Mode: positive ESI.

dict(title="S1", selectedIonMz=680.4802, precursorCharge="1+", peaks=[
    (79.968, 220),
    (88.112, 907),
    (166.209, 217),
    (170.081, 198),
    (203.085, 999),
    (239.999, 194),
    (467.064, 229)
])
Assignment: The ion is C42H67NO4P+. Another ion of the same compound would help confirm this. Confidence 0.93. It comes off at 13.2 min. CE 21.
Peak assignments: m/z 203.085 C16H11+

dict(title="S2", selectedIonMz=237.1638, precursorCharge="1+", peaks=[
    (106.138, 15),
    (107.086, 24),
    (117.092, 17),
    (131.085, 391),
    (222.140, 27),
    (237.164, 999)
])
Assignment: The ion is C18H21+. Confidence 0.99. It comes off at 13.3 min. CE 21.
Peak assignments: m/z 107.086 C8H11+ | m/z 131.085 C10H11+ | m/z 237.164 precursor

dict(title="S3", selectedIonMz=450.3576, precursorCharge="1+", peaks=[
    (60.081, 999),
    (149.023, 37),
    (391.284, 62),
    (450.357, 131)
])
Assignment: The ion is C27H48NO4+. Confidence 0.97. It comes off at 13.3 min. CE 21.
Peak assignments: m/z 60.081 C3H10N+ | m/z 391.284 C24H39O4+ | m/z 450.357 precursor

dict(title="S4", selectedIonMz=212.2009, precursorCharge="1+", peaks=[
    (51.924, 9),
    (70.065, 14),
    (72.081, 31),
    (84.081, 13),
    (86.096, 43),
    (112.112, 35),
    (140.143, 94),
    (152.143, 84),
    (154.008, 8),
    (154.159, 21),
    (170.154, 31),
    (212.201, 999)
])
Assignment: The ion is C13H26NO+. Confidence 0.99. It comes off at 13.3 min. CE 21.
Peak assignments: m/z 70.065 C4H8N+ | m/z 72.081 C4H10N+ | m/z 84.081 C5H10N+ | m/z 86.096 C5H12N+ | m/z 112.112 C7H14N+ | m/z 140.143 C9H18N+ | m/z 152.143 C10H18N+ | m/z 154.159 C10H20N+ | m/z 170.154 C10H20NO+ | m/z 212.201 precursor

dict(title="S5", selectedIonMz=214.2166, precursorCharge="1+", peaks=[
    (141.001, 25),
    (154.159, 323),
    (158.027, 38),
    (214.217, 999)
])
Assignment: Likely formula C13H27NO ([M+H]+, ion C13H28NO+). Confidence 0.94. It comes off at 13.3 min. CE 21.
Peak assignments: m/z 154.159 C10H20N+ | m/z 214.217 precursor

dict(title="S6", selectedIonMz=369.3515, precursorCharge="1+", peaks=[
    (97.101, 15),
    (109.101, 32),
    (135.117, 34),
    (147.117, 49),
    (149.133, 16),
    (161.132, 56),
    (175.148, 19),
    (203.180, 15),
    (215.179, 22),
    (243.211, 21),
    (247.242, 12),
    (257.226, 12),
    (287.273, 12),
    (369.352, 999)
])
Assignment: The ion is C27H45+. Likely class: Steroids and steroid derivatives. Confidence 1.00. It comes off at 13.4 min. CE 21.
Peak assignments: m/z 97.101 C7H13+ | m/z 109.101 C8H13+ | m/z 135.117 C10H15+ | m/z 147.117 C11H15+ | m/z 149.133 C11H17+ | m/z 161.132 C12H17+ | m/z 175.148 C13H19+ | m/z 203.180 C15H23+ | m/z 215.179 C16H23+ | m/z 243.211 C18H27+ | m/z 247.242 C18H31+ | m/z 257.226 C19H29+ | m/z 287.273 C21H35+ | m/z 369.352 precursor

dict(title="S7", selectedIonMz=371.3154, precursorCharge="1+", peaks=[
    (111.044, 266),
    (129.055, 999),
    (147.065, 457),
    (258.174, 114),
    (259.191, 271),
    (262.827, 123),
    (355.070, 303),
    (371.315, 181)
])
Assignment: Likely formula C22H42O4 ([M+H]+, ion C22H43O4+). Likely class: Fatty Acyls. Confidence 0.93. It comes off at 13.4 min. CE 21.
Peak assignments: m/z 111.044 C6H7O2+ | m/z 129.055 C6H9O3+ | m/z 147.065 C6H11O4+ | m/z 259.191 C14H27O4+ | m/z 371.315 precursor
Ranked candidates for C22H42O4 [M+H]+: Di(2-ethylhexyl) adipate, CCCCC(CC)COC(=O)CCCCC(=O)OCC(CC)CCCC: 30% | bis(2,2,4-trimethylpentyl) hexanedioate, CC(C)CC(C)(C)COC(=O)CCCCC(=O)OCC(C)(C)CC(C)C: 5% | Dioctyl adipate, CCCCCCCCOC(=O)CCCCC(=O)OCCCCCCCC: 4% | other: 61%

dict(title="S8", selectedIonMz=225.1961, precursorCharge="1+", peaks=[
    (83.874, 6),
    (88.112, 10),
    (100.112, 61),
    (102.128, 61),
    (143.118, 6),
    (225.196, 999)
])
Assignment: Dicyclohexylurea, O=C(NC1CCCCC1)NC1CCCCC1; C13H24N2O, [M+H]+. No standard was run. Likely class: Organic carbonic acids and derivatives. Confidence 0.92. It comes off at 13.4 min. CE 21.
Peak assignments: m/z 88.112 C5H14N+ | m/z 100.112 C6H14N+ from *NC1CCCCC1 | m/z 102.128 C6H16N+ | m/z 143.118 C7H15N2O+ from *NC(=O)NC1CCCCC1 | m/z 225.196 precursor
Ranked candidates for C13H24N2O [M+H]+: Dicyclohexylurea, O=C(NC1CCCCC1)NC1CCCCC1: 92% | other: 8%

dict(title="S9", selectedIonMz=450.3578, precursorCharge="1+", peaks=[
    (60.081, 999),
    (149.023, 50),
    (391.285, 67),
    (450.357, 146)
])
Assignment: The ion is C27H48NO4+. Confidence 0.97. It comes off at 13.4 min. CE 21.
Peak assignments: m/z 60.081 C3H10N+ | m/z 149.023 C8H5O3+ | m/z 391.285 C24H39O4+ | m/z 450.357 precursor

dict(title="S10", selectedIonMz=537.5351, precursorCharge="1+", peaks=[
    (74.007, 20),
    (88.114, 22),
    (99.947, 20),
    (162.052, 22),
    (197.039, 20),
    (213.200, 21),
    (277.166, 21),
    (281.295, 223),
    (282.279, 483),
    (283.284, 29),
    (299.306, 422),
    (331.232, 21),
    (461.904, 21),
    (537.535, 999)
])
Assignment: Likely formula C34H68N2O2 ([M+H]+, ion C34H69N2O2+). Likely class: Fatty Acyls. Confidence 0.97. It comes off at 13.4 min. CE 21.
Peak assignments: m/z 281.295 C18H37N2+ | m/z 282.279 C18H36NO+ | m/z 299.306 C18H39N2O+ | m/z 537.535 precursor
Ranked candidates for C34H68N2O2 [M+H]+: N-[2-(hexadecanoylamino)ethyl]hexadecanamide, CCCCCCCCCCCCCCCC(=O)NCCNC(=O)CCCCCCCCCCCCCCC: 58% | other: 42%

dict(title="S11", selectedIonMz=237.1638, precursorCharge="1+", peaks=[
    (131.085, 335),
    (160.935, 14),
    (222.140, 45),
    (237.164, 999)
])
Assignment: The ion is C18H21+. Confidence 0.96. It comes off at 13.4 min. CE 21.
Peak assignments: m/z 131.085 C10H11+ | m/z 222.140 C17H18+• | m/z 237.164 precursor

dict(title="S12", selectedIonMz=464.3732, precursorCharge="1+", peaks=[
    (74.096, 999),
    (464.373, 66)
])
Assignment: Ion formula probably C28H50NO4+. Confidence 0.75. It comes off at 13.4 min. CE 21.
Peak assignments: m/z 74.096 C4H12N+ | m/z 464.373 precursor

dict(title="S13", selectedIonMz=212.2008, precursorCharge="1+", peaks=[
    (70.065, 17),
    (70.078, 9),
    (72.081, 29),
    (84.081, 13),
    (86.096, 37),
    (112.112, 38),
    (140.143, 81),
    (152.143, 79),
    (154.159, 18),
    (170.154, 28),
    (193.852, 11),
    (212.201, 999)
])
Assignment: The ion is C13H26NO+. Confidence 0.99. It comes off at 13.5 min. CE 21.
Peak assignments: m/z 70.065 C4H8N+ | m/z 72.081 C4H10N+ | m/z 84.081 C5H10N+ | m/z 86.096 C5H12N+ | m/z 112.112 C7H14N+ | m/z 140.143 C9H18N+ | m/z 152.143 C10H18N+ | m/z 154.159 C10H20N+ | m/z 170.154 C10H20NO+ | m/z 212.201 precursor

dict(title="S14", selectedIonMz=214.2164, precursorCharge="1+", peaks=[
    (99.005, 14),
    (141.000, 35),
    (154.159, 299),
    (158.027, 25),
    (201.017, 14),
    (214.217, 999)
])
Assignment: Likely formula C13H27NO ([M+H]+, ion C13H28NO+). Confidence 0.94. It comes off at 13.5 min. CE 21.
Peak assignments: m/z 154.159 C10H20N+ | m/z 214.217 precursor

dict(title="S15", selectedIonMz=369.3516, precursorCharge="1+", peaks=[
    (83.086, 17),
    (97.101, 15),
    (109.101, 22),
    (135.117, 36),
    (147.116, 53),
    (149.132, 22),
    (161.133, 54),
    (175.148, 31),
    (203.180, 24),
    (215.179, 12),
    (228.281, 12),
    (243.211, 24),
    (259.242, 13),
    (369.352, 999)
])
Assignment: The ion is C27H45+. Likely class: Steroids and steroid derivatives. Confidence 1.00. It comes off at 13.5 min. CE 21.
Peak assignments: m/z 83.086 C6H11+ | m/z 97.101 C7H13+ | m/z 109.101 C8H13+ | m/z 135.117 C10H15+ | m/z 147.116 C11H15+ | m/z 149.132 C11H17+ | m/z 161.133 C12H17+ | m/z 175.148 C13H19+ | m/z 203.180 C15H23+ | m/z 215.179 C16H23+ | m/z 243.211 C18H27+ | m/z 259.242 C19H31+ | m/z 369.352 precursor

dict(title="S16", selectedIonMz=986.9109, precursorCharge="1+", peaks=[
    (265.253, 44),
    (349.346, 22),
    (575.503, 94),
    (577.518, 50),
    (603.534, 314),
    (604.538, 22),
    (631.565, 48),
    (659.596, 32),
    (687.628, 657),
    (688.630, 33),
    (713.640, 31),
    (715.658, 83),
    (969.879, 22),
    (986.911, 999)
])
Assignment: Level 3: TG 60:3 | C63H116O6 | [M+NH4]+. Sum composition; the individual chains are not resolved. It comes off at 13.5 min. CE 21.
Peak assignments: m/z 265.253 C18H33O+ | m/z 575.503 C37H67O4+ | m/z 577.518 C37H69O4+ | m/z 603.534 C39H71O4+ | m/z 631.565 C41H75O4+ | m/z 659.596 C43H79O4+ | m/z 687.628 C45H83O4+ | m/z 715.658 C47H87O4+ | m/z 986.911 precursor

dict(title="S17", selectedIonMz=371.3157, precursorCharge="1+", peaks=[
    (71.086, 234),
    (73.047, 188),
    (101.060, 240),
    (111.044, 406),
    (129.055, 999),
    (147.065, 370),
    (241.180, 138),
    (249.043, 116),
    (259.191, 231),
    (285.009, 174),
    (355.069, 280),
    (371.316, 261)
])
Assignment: Level 3: C22H42O4 | [M+H]+ | Di(2-ethylhexyl) adipate or isomer | CCCCC(CC)COC(=O)CCCCC(=O)OCC(CC)CCCC. (Lipids and lipid-like molecules > Fatty Acyls). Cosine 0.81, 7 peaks. It comes off at 13.5 min. CE 21.
Peak assignments: m/z 71.086 C5H11+ | m/z 101.060 C5H9O2+ | m/z 111.044 C6H7O2+ | m/z 129.055 C6H9O3+ | m/z 147.065 C6H11O4+ | m/z 241.180 C14H25O3+ | m/z 259.191 C14H27O4+ | m/z 371.316 precursor

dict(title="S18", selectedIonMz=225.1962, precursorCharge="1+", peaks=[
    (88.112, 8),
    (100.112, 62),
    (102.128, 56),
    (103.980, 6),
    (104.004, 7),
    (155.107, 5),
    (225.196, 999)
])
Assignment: Dicyclohexylurea, O=C(NC1CCCCC1)NC1CCCCC1; C13H24N2O, [M+H]+. No standard was run. Confidence 0.91. It comes off at 13.5 min. CE 21.
Peak assignments: m/z 88.112 C5H14N+ | m/z 100.112 C6H14N+ from *NC1CCCCC1 | m/z 102.128 C6H16N+ | m/z 225.196 precursor
Ranked candidates for C13H24N2O [M+H]+: Dicyclohexylurea, O=C(NC1CCCCC1)NC1CCCCC1: 91% | other: 9%

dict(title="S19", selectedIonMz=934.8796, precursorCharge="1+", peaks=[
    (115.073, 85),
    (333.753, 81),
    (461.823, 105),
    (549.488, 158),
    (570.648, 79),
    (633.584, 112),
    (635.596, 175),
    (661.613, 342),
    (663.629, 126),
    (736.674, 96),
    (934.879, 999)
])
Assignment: Lipid: TG 56:1 (C59H112O6, [M+NH4]+). Sum composition; the individual chains are not resolved. It comes off at 13.5 min. CE 21.
Peak assignments: m/z 549.488 C35H65O4+ | m/z 635.596 C41H79O4+ | m/z 661.613 C43H81O4+ | m/z 663.629 C43H83O4+ | m/z 934.879 precursor

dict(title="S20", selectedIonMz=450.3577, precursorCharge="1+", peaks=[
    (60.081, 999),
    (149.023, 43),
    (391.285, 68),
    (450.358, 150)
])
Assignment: The ion is C27H48NO4+. Confidence 0.97. It comes off at 13.5 min. CE 21.
Peak assignments: m/z 60.081 C3H10N+ | m/z 149.023 C8H5O3+ | m/z 391.285 C24H39O4+ | m/z 450.358 precursor

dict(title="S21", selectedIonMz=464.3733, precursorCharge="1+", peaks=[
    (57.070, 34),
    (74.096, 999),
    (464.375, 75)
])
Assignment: Ion formula probably C28H50NO4+. Confidence 0.78. It comes off at 13.6 min. CE 21.
Peak assignments: m/z 74.096 C4H12N+ | m/z 464.375 precursor

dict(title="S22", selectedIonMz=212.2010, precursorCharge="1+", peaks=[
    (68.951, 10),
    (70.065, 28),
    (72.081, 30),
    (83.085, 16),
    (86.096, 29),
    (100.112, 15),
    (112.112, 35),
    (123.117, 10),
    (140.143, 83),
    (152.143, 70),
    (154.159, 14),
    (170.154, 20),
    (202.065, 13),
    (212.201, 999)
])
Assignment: The ion is C13H26NO+. Confidence 0.99. It comes off at 13.6 min. CE 21.
Peak assignments: m/z 70.065 C4H8N+ | m/z 72.081 C4H10N+ | m/z 83.085 C6H11+ | m/z 86.096 C5H12N+ | m/z 100.112 C6H14N+ | m/z 112.112 C7H14N+ | m/z 123.117 C9H15+ | m/z 140.143 C9H18N+ | m/z 152.143 C10H18N+ | m/z 154.159 C10H20N+ | m/z 170.154 C10H20NO+ | m/z 212.201 precursor

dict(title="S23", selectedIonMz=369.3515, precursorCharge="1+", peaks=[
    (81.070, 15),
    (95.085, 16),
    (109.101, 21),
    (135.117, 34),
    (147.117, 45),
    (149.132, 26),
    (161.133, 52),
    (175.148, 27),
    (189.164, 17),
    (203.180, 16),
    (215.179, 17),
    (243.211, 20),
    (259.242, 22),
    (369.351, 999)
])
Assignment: The ion is C27H45+. Likely class: Steroids and steroid derivatives. May be an in-source fragment. Confidence 1.00. It comes off at 13.6 min. CE 21.
Peak assignments: m/z 81.070 C6H9+ | m/z 95.085 C7H11+ | m/z 109.101 C8H13+ | m/z 135.117 C10H15+ | m/z 147.117 C11H15+ | m/z 149.132 C11H17+ | m/z 161.133 C12H17+ | m/z 175.148 C13H19+ | m/z 189.164 C14H21+ | m/z 203.180 C15H23+ | m/z 215.179 C16H23+ | m/z 243.211 C18H27+ | m/z 259.242 C19H31+ | m/z 369.351 precursor

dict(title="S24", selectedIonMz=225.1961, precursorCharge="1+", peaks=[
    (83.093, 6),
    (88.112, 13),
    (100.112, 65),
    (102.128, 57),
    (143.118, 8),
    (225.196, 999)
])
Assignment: Dicyclohexylurea, O=C(NC1CCCCC1)NC1CCCCC1; C13H24N2O, [M+H]+. No standard was run. Confidence 0.92. It comes off at 13.7 min. CE 21.
Peak assignments: m/z 88.112 C5H14N+ | m/z 100.112 C6H14N+ from *NC1CCCCC1 | m/z 102.128 C6H16N+ | m/z 143.118 C7H15N2O+ from *NC(=O)NC1CCCCC1 | m/z 225.196 precursor
Ranked candidates for C13H24N2O [M+H]+: Dicyclohexylurea, O=C(NC1CCCCC1)NC1CCCCC1: 92% | other: 8%

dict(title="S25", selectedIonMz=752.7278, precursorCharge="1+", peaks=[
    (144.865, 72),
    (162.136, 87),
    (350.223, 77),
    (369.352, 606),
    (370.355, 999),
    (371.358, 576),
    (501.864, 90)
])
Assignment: Fragments are those of a cholesteryl ester. Mass fits CE 24:1, C51H90O2, as [M+NH4]+. It comes off at 13.7 min. CE 21.
Peak assignments: m/z 369.352 C27H45+

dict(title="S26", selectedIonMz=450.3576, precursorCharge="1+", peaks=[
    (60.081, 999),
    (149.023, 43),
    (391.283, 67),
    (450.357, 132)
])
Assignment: The ion is C27H48NO4+. Confidence 0.97. It comes off at 13.7 min. CE 21.
Peak assignments: m/z 60.081 C3H10N+ | m/z 149.023 C8H5O3+ | m/z 391.283 C24H39O4+ | m/z 450.357 precursor

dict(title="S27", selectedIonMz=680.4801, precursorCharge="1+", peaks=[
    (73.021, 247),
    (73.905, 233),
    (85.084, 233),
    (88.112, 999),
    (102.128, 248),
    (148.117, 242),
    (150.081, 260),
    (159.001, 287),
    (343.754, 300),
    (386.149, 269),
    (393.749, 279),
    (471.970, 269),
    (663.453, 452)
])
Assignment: The ion is C42H67NO4P+. Another ion of the same compound would help confirm this. Confidence 0.93. It comes off at 13.7 min. CE 21.
Peak assignments: m/z 663.453 C42H64O4P+

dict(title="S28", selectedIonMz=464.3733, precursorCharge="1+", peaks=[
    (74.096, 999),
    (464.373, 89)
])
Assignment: Ion formula probably C28H50NO4+. Confidence 0.78. It comes off at 13.7 min. CE 21.
Peak assignments: m/z 74.096 C4H12N+ | m/z 464.373 precursor

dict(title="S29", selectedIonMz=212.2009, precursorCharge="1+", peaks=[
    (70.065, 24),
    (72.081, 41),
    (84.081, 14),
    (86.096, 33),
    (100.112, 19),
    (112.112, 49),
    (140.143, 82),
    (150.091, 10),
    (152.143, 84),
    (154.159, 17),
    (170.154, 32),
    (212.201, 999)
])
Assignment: The ion is C13H26NO+. Confidence 0.99. It comes off at 13.8 min. CE 21.
Peak assignments: m/z 70.065 C4H8N+ | m/z 72.081 C4H10N+ | m/z 84.081 C5H10N+ | m/z 86.096 C5H12N+ | m/z 100.112 C6H14N+ | m/z 112.112 C7H14N+ | m/z 140.143 C9H18N+ | m/z 152.143 C10H18N+ | m/z 154.159 C10H20N+ | m/z 170.154 C10H20NO+ | m/z 212.201 precursor

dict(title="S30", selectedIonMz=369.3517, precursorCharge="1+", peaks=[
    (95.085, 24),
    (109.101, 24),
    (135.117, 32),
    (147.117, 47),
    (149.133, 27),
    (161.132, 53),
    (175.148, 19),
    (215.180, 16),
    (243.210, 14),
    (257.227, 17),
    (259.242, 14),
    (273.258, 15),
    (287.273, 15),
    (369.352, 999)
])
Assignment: The ion is C27H45+. Likely class: Steroids and steroid derivatives. Confidence 1.00. It comes off at 13.8 min. CE 21.
Peak assignments: m/z 95.085 C7H11+ | m/z 109.101 C8H13+ | m/z 135.117 C10H15+ | m/z 147.117 C11H15+ | m/z 149.133 C11H17+ | m/z 161.132 C12H17+ | m/z 175.148 C13H19+ | m/z 215.180 C16H23+ | m/z 243.210 C18H27+ | m/z 257.227 C19H29+ | m/z 259.242 C19H31+ | m/z 273.258 C20H33+ | m/z 287.273 C21H35+ | m/z 369.352 precursor

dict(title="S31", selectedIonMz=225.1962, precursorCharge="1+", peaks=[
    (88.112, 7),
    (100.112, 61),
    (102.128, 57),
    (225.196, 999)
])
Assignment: Dicyclohexylurea, O=C(NC1CCCCC1)NC1CCCCC1; C13H24N2O, [M+H]+. No standard was run. Confidence 0.92. It comes off at 13.8 min. CE 21.
Peak assignments: m/z 88.112 C5H14N+ | m/z 100.112 C6H14N+ from *NC1CCCCC1 | m/z 102.128 C6H16N+ | m/z 225.196 precursor
Ranked candidates for C13H24N2O [M+H]+: Dicyclohexylurea, O=C(NC1CCCCC1)NC1CCCCC1: 92% | other: 8%

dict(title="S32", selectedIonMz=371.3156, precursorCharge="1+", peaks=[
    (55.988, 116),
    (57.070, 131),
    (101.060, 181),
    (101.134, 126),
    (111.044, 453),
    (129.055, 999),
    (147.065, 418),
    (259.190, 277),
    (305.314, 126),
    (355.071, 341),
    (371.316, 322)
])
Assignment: C22H42O4, [M+H]+: Di(2-ethylhexyl) adipate or an isomer (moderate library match). C(C)C(CCCC)COC(=O)CCCCC(=O)OCC(CC)CCCC. Compound class: Fatty Acyls. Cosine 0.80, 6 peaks. It comes off at 13.8 min. CE 21.
Peak assignments: m/z 57.070 C4H9+ | m/z 101.060 C5H9O2+ | m/z 111.044 C6H7O2+ | m/z 129.055 C6H9O3+ | m/z 147.065 C6H11O4+ | m/z 259.190 C14H27O4+ | m/z 371.316 precursor

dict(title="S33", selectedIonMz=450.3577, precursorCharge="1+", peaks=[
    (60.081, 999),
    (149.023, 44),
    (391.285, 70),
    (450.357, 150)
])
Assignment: The ion is C27H48NO4+. Confidence 0.97. It comes off at 13.8 min. CE 21.
Peak assignments: m/z 60.081 C3H10N+ | m/z 149.023 C8H5O3+ | m/z 391.285 C24H39O4+ | m/z 450.357 precursor

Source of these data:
Organism or sample type: Homo sapiens; human cytomegalovirus
Instrument: Thermo Orbitrap Exploris 240
Strain: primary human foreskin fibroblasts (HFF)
Method: positive mode, reversed phase C18
Treatment: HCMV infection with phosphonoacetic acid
Material: cultured primary fibroblast cells
Dose: 100 ug/mL
Time: 72 hours post infection
Project: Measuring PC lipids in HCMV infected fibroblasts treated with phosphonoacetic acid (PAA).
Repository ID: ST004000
